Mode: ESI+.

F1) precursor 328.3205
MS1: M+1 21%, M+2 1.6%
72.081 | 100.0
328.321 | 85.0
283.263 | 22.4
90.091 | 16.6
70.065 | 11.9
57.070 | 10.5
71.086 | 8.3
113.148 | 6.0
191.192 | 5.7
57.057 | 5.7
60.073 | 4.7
Ion C20H42NO2+, likely [M+H]+ of C20H41NO2; structure open. Likely class: Fatty Acyls. Elutes at 1488 s. CE 53.
Peak assignments: m/z 328.321 C20H42NO2+ (precursor); m/z 283.263 C18H35O2+ (C2H7N lost); m/z 90.091 C4H12NO+; m/z 72.081 C4H10N+; m/z 71.086 C5H11+; m/z 70.065 C4H8N+; m/z 57.070 C4H9+
Ranked candidates for C20H41NO2 [M+H]+: 2-(dimethylamino)ethyl hexadecanoate, CCCCCCCCCCCCCCCC(=O)OCCN(C)C 0.16; 1-(dimethylamino)ethyl hexadecanoate, CCCCCCCCCCCCCCCC(=O)OC(C)N(C)C 0.09; none of these 0.75

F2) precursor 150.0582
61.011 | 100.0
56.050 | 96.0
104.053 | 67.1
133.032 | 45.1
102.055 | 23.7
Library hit: Methionine; C5H11NO2S; [M+H]+; CSCCC(N)C(=O)O. Stereochemistry is not determined. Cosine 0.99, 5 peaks. Elutes at 1489 s. CE 53.
Peak assignments: m/z 133.032 C5H9O2S+ (NH3 lost); m/z 104.053 C4H10NS+ (CH2O2 lost); m/z 102.055 C4H8NO2+ (CH4S lost); m/z 61.011 C2H5S+ (C3H7NO2 lost); m/z 56.050 C3H6N+ (C2H6O2S lost)

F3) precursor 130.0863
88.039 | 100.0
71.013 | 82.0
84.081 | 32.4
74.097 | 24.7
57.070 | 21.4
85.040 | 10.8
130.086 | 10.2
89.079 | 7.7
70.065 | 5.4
Ion C6H12NO2+, likely [M+H]+ of C6H11NO2; structure open. Elutes at 1491 s. CE 53.
Peak assignments: m/z 130.086 C6H12NO2+ (precursor); m/z 88.039 C3H6NO2+ (C3H6 lost); m/z 84.081 C5H10N+ (CH2O2 lost); m/z 74.097 C4H12N+ (C2O2 lost); m/z 71.013 C3H3O2+ (C3H9N lost); m/z 70.065 C4H8N+ (C2H4O2 lost); m/z 57.070 C4H9+ (C2H3NO2 lost)
Ranked candidates for C6H11NO2 [M+H]+: CC(C)NC(=O)C=CO (in silico) 0.09; 3-propoxyprop-2-enamide, CCCOC=CC(N)=O 0.03; 3-hydroxy-N-propylprop-2-enamide, CCCNC(=O)C=CO 0.03; none of these 0.85

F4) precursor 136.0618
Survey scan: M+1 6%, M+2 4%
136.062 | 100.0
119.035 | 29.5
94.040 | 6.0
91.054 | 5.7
The ion is C5H6N5+. Elutes at 1492 s. CE 53.
Peak assignments: m/z 136.062 C5H6N5+ (precursor); m/z 119.035 C5H3N4+ (NH3 lost); m/z 94.040 C4H4N3+ (CH2N2 lost)

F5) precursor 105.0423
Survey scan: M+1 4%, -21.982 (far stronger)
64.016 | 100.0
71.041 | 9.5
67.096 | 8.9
The ion is C4H6N2Na+. Another ion of the same compound would help confirm this. Elutes at 1495 s. CE 53.
Peak assignments: m/z 64.016 C2H3NNa+ (C2H3N lost)

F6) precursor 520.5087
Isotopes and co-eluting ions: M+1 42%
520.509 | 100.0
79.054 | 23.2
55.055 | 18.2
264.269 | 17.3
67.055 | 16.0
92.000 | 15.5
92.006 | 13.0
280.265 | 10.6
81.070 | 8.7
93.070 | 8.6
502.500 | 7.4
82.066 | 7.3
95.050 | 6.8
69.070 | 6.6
Head-group and chain ions give ceramide: Cer 18:1;O2/16:0, C34H67NO3, [M+H-H2O]+. Elutes at 1495 s. CE 53.
Peak assignments: m/z 520.509 C34H66NO2+ (precursor); m/z 502.500 C34H64NO+ (H2O lost); m/z 264.269 C18H34N+; m/z 95.050 C6H7O+; m/z 93.070 C7H9+; m/z 82.066 C5H8N+; m/z 81.070 C6H9+; m/z 79.054 C6H7+; m/z 69.070 C5H9+; m/z 67.055 C5H7+; m/z 55.055 C4H7+

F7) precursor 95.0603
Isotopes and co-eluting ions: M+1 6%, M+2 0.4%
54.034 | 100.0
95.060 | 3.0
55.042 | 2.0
The ion is C5H7N2+. Elutes at 1498 s. CE 53.
Peak assignments: m/z 95.060 C5H7N2+ (precursor); m/z 54.034 C3H4N+ (C2H3N lost)

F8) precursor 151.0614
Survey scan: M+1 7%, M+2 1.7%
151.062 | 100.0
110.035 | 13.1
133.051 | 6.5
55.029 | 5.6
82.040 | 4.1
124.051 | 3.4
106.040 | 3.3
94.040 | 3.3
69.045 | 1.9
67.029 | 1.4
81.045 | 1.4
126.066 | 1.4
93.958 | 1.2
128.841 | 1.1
Level 3: related to the [M+H]+ ion of Hypoxanthine, O=c1[nH]cnc2[nH]cnc12, with +CH2 (+14.0157 Da). Ion C6H7N4O+, neutral C6H6N4O. The link is tentative. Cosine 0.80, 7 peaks. Elutes at 1498 s. CE 53.
Peak assignments: m/z 151.062 C6H7N4O+ (precursor); m/z 133.051 C6H5N4+ (H2O lost); m/z 124.051 C5H6N3O+ (HCN lost); m/z 110.035 C4H4N3O+ (C2H3N lost); m/z 106.040 C5H4N3+ (CH3NO lost); m/z 94.040 C4H4N3+ (C2H3NO lost); m/z 82.040 C3H4N3+ (C3H3NO lost); m/z 81.045 C4H5N2+ (C2H2N2O lost); m/z 69.045 C3H5N2+ (C3H2N2O lost); m/z 67.029 C3H3N2+ (C3H4N2O lost); m/z 55.029 C2H3N2+ (C4H4N2O lost)

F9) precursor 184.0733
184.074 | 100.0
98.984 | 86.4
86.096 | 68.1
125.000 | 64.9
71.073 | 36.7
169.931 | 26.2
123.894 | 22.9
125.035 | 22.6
The ion is C5H15NO4P+. Elutes at 1498 s. CE 53.
Peak assignments: m/z 184.074 C5H15NO4P+ (precursor); m/z 125.000 C2H6O4P+ (C3H9N lost); m/z 98.984 H4O4P+ (C5H11N lost); m/z 86.096 C5H12N+ (H3PO4 lost)
Ranked candidates for C5H14NO4P [M]+: Phosphocholine, C[N+](C)(C)CCOP(=O)([O-])O 0.15; none of these 0.85

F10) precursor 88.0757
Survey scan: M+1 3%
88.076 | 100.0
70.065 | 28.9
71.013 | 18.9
Ion C4H10NO+, likely [M+H]+ of C4H9NO; structure open. Elutes at 1501 s. CE 53.
Peak assignments: m/z 88.076 C4H10NO+ (precursor); m/z 70.065 C4H8N+ (H2O lost)
Ranked candidates for C4H9NO [M+H]+: 2-(1-Aziridinyl)ethanol, OCCN1CC1 0.15; pyrrolidin-3-ol, OC1CCNC1 0.06; Morpholine, C1COCCN1 0.06; 3-aminobutan-2-one, CC(=O)C(C)N 0.04; none of these 0.69

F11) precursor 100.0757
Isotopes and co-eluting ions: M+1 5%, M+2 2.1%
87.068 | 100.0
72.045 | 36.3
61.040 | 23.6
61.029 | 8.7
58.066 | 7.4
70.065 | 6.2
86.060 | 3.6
The ion is C5H10NO+. Elutes at 1502 s. CE 53.
Peak assignments: m/z 72.045 C3H6NO+ (C2H4 lost); m/z 70.065 C4H8N+ (CH2O lost); m/z 58.066 C3H8N+ (C2H2O lost)

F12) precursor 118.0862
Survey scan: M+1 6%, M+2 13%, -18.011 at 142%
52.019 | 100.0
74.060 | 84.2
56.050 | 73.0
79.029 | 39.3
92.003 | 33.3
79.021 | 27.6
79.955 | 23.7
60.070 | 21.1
The ion is C5H12NO2+. Elutes at 1505 s. CE 53.
Peak assignments: m/z 74.060 C3H8NO+ (C2H4O lost); m/z 56.050 C3H6N+ (C2H6O2 lost); m/z 52.019 C3H2N+ (C2H10O2 lost)

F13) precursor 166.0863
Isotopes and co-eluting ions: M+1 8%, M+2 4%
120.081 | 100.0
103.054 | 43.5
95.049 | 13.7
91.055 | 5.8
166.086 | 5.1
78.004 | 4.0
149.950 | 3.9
Best structure, with high confidence: Phenylalanine, NC(Cc1ccccc1)C(=O)O (C9H11NO2, [M+H]+). Elutes at 1507 s. CE 53.
Peak assignments: m/z 166.086 C9H12NO2+ (precursor); m/z 120.081 C8H10N+ phenylalanine immonium; m/z 103.054 C8H7+ (CH5NO2 lost); m/z 95.049 C6H7O+ (C3H5NO lost); m/z 91.055 C7H7+ benzyl/tropylium
Ranked candidates for C9H11NO2 [M+H]+: Phenylalanine, NC(Cc1ccccc1)C(=O)O 0.95; none of these 0.05

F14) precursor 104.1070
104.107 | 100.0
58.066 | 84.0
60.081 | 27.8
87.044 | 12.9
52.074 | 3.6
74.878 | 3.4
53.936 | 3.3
The ion is C5H14NO+. Elutes at 1508 s. CE 53.
Peak assignments: m/z 104.107 C5H14NO+ (precursor); m/z 60.081 C3H10N+ (C2H4O lost); m/z 58.066 C3H8N+ (C2H6O lost)

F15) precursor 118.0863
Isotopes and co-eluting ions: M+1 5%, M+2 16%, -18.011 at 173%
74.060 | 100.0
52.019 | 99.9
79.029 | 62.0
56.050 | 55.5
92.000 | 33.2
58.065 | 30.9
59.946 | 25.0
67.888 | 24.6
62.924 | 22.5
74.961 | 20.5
The ion is C5H12NO2+. Elutes at 1508 s. CE 53.
Peak assignments: m/z 74.060 C3H8NO+ (C2H4O lost); m/z 58.065 C3H8N+ (C2H4O2 lost); m/z 56.050 C3H6N+ (C2H6O2 lost); m/z 52.019 C3H2N+ (C2H10O2 lost)

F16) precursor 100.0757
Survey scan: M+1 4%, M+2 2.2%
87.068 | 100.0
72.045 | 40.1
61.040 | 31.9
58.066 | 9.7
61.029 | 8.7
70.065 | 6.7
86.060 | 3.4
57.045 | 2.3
The ion is C5H10NO+. Elutes at 1511 s. CE 53.
Peak assignments: m/z 72.045 C3H6NO+ (C2H4 lost); m/z 70.065 C4H8N+ (CH2O lost); m/z 58.066 C3H8N+ (C2H2O lost)

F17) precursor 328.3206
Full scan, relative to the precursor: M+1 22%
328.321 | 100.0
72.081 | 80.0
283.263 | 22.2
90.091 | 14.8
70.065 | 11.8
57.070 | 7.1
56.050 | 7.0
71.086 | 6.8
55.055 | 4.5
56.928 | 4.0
Ion C20H42NO2+, likely [M+H]+ of C20H41NO2; structure open. Elutes at 1511 s. CE 53.
Peak assignments: m/z 328.321 C20H42NO2+ (precursor); m/z 283.263 C18H35O2+ (C2H7N lost); m/z 90.091 C4H12NO+; m/z 72.081 C4H10N+; m/z 71.086 C5H11+; m/z 70.065 C4H8N+; m/z 57.070 C4H9+; m/z 56.050 C3H6N+; m/z 55.055 C4H7+
Ranked candidates for C20H41NO2 [M+H]+: 2-(dimethylamino)ethyl hexadecanoate, CCCCCCCCCCCCCCCC(=O)OCCN(C)C 0.16; 1-(dimethylamino)ethyl hexadecanoate, CCCCCCCCCCCCCCCC(=O)OC(C)N(C)C 0.09; none of these 0.75

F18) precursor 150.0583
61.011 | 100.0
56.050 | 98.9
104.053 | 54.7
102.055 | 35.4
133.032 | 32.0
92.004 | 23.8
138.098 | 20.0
[M+H]+ of Methionine (C5H11NO2S); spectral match. CSCCC(N)C(=O)O. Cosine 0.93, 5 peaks. Elutes at 1511 s. CE 53.
Peak assignments: m/z 133.032 C5H9O2S+ (NH3 lost); m/z 104.053 C4H10NS+ (CH2O2 lost); m/z 102.055 C4H8NO2+ (CH4S lost); m/z 61.011 C2H5S+ (C3H7NO2 lost); m/z 56.050 C3H6N+ (C2H6O2S lost)

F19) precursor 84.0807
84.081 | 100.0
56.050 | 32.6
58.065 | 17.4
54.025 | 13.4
The ion is C5H10N+. Possibly formed in the source. Elutes at 1511 s. CE 53.
Peak assignments: m/z 84.081 C5H10N+ (precursor); m/z 58.065 C3H8N+ (C2H2 lost); m/z 56.050 C3H6N+ (C2H4 lost)

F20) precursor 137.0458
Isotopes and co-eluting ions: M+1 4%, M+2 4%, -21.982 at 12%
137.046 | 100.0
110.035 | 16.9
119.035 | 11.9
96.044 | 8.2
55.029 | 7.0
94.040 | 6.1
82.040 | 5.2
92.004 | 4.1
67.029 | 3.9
Level 2: Hypoxanthine | C5H4N4O | [M+H]+ | [nH]1cnc2[nH]cnc2c1=O. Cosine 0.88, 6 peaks. Elutes at 1514 s. CE 53.
Peak assignments: m/z 137.046 C5H5N4O+ (precursor); m/z 119.035 C5H3N4+ (H2O lost); m/z 110.035 C4H4N3O+ (HCN lost); m/z 94.040 C4H4N3+ (HNCO lost); m/z 82.040 C3H4N3+ (C2HNO lost); m/z 67.029 C3H3N2+ (C2H2N2O lost); m/z 55.029 C2H3N2+ (C3H2N2O lost)

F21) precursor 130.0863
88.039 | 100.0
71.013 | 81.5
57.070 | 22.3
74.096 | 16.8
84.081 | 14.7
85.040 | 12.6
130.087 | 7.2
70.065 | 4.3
Ion C6H12NO2+, likely [M+H]+ of C6H11NO2; structure open. Elutes at 1514 s. CE 53.
Peak assignments: m/z 130.087 C6H12NO2+ (precursor); m/z 88.039 C3H6NO2+ (C3H6 lost); m/z 84.081 C5H10N+ (CH2O2 lost); m/z 74.096 C4H12N+ (C2O2 lost); m/z 71.013 C3H3O2+ (C3H9N lost); m/z 70.065 C4H8N+ (C2H4O2 lost); m/z 57.070 C4H9+ (C2H3NO2 lost)
Ranked candidates for C6H11NO2 [M+H]+: CC(C)NC(=O)C=CO (in silico) 0.09; 3-propoxyprop-2-enamide, CCCOC=CC(N)=O 0.03; 3-hydroxy-N-propylprop-2-enamide, CCCNC(=O)C=CO 0.03; none of these 0.85

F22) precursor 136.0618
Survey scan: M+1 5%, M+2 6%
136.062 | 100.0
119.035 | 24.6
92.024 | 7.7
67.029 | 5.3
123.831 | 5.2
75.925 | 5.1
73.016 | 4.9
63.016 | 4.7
The ion is C5H6N5+. Elutes at 1514 s. CE 53.
Peak assignments: m/z 136.062 C5H6N5+ (precursor); m/z 119.035 C5H3N4+ (NH3 lost); m/z 92.024 C4H2N3+ (CH4N2 lost); m/z 67.029 C3H3N2+ (C2H3N3 lost)

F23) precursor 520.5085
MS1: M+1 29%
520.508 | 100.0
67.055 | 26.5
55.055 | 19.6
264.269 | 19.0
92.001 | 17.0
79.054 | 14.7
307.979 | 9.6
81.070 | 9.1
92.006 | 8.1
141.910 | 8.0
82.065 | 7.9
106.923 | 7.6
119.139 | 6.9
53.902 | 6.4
[M+H-H2O]+ of Cer 18:1;O2/16:0, C34H67NO3 (rule-based lipid annotation). Double-bond positions are not determined. Elutes at 1518 s. CE 53.
Peak assignments: m/z 520.508 C34H66NO2+ (precursor); m/z 264.269 C18H34N+; m/z 82.065 C5H8N+; m/z 81.070 C6H9+; m/z 79.054 C6H7+; m/z 67.055 C5H7+; m/z 55.055 C4H7+

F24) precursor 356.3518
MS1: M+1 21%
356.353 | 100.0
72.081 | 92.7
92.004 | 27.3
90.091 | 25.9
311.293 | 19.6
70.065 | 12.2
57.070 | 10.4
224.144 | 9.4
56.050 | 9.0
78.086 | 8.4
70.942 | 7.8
Ion C22H46NO2+, likely [M+H]+ of C22H45NO2; structure open. Likely class: Fatty Acyls. Elutes at 1518 s. CE 53.
Peak assignments: m/z 356.353 C22H46NO2+ (precursor); m/z 90.091 C4H12NO+; m/z 72.081 C4H10N+; m/z 70.065 C4H8N+; m/z 57.070 C4H9+; m/z 56.050 C3H6N+
Ranked candidates for C22H45NO2 [M+H]+: 2-(dimethylamino)ethyl octadecanoate, CCCCCCCCCCCCCCCCCC(=O)OCCN(C)C 0.28; 1-(dimethylamino)ethyl octadecanoate, CCCCCCCCCCCCCCCCCC(=O)OC(C)N(C)C 0.04; none of these 0.68

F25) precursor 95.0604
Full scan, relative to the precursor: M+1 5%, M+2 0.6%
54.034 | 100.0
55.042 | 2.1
The ion is C5H7N2+. Elutes at 1520 s. CE 53.
Peak assignments: m/z 54.034 C3H4N+ (C2H3N lost)

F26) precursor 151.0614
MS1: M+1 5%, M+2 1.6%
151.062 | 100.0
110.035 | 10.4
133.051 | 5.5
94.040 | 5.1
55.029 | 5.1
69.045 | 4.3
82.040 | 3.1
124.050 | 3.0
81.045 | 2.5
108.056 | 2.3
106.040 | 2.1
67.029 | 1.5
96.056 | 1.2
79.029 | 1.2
The ion is C6H7N4O+. Likely class: Imidazopyrimidines. Elutes at 1520 s. CE 53.
Peak assignments: m/z 151.062 C6H7N4O+ (precursor); m/z 133.051 C6H5N4+ (H2O lost); m/z 124.050 C5H6N3O+ (HCN lost); m/z 110.035 C4H4N3O+ (C2H3N lost); m/z 108.056 C5H6N3+ (HNCO lost); m/z 106.040 C5H4N3+ (CH3NO lost); m/z 96.056 C4H6N3+ (C2HNO lost); m/z 94.040 C4H4N3+ (C2H3NO lost); m/z 82.040 C3H4N3+ (C3H3NO lost); m/z 81.045 C4H5N2+ (C2H2N2O lost); m/z 79.029 C4H3N2+ (C2H4N2O lost); m/z 69.045 C3H5N2+ (C3H2N2O lost); m/z 67.029 C3H3N2+ (C3H4N2O lost); m/z 55.029 C2H3N2+ (C4H4N2O lost)

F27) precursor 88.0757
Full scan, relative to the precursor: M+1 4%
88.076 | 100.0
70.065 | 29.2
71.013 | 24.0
Ion C4H10NO+, likely [M+H]+ of C4H9NO; structure open. Elutes at 1523 s. CE 53.
Peak assignments: m/z 88.076 C4H10NO+ (precursor); m/z 70.065 C4H8N+ (H2O lost)
Ranked candidates for C4H9NO [M+H]+: 2-(1-Aziridinyl)ethanol, OCCN1CC1 0.15; pyrrolidin-3-ol, OC1CCNC1 0.06; Morpholine, C1COCCN1 0.06; 3-aminobutan-2-one, CC(=O)C(C)N 0.04; none of these 0.69

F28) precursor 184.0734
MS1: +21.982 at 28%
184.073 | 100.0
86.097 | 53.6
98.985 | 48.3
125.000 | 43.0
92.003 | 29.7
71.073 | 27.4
The ion is C5H15NO4P+. Elutes at 1524 s. CE 53.
Peak assignments: m/z 184.073 C5H15NO4P+ (precursor); m/z 125.000 C2H6O4P+ (C3H9N lost); m/z 98.985 H4O4P+ (C5H11N lost); m/z 86.097 C5H12N+ (H3PO4 lost)

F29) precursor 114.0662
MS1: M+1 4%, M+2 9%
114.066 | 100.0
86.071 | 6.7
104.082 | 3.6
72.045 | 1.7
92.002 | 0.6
The ion is C4H8N3O+. Elutes at 1527 s. CE 53.
Peak assignments: m/z 114.066 C4H8N3O+ (precursor); m/z 86.071 C3H8N3+ (CO lost); m/z 72.045 C3H6NO+ (CH2N2 lost)
Ranked candidates: Creatinine, Cn1cc(O)nc1N as [M+H]+ 0.14; Creatine, CN(CC(=O)O)C(=N)N as [M+H-H2O]+ 0.12; none of these 0.74

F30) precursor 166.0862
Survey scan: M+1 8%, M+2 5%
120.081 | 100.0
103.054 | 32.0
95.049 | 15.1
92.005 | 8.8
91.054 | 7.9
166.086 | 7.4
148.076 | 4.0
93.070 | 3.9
Level 2: Phenylalanine | C9H11NO2 | [M+H]+ | NC(Cc1ccccc1)C(=O)O. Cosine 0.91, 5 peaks. Elutes at 1530 s. CE 53.
Peak assignments: m/z 166.086 C9H12NO2+ (precursor); m/z 120.081 C8H10N+ phenylalanine immonium; m/z 103.054 C8H7+ (CH5NO2 lost); m/z 95.049 C6H7O+ (C3H5NO lost); m/z 93.070 C7H9+ (piece *Cc1ccccc1); m/z 91.054 C7H7+ benzyl/tropylium

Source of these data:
Acquired on: Thermo Q Exactive Orbitrap
Preparation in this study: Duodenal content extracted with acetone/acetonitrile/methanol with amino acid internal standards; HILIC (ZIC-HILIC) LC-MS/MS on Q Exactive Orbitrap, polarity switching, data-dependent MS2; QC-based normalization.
Sample: run type: pooled QC; sample source: Quality Control; material: Duodenum; chromatography: HILIC; Merck SeQuant ZIC-HILIC (150 x 2.1 mm, 5 µm); treatment group: Quality Control
Title: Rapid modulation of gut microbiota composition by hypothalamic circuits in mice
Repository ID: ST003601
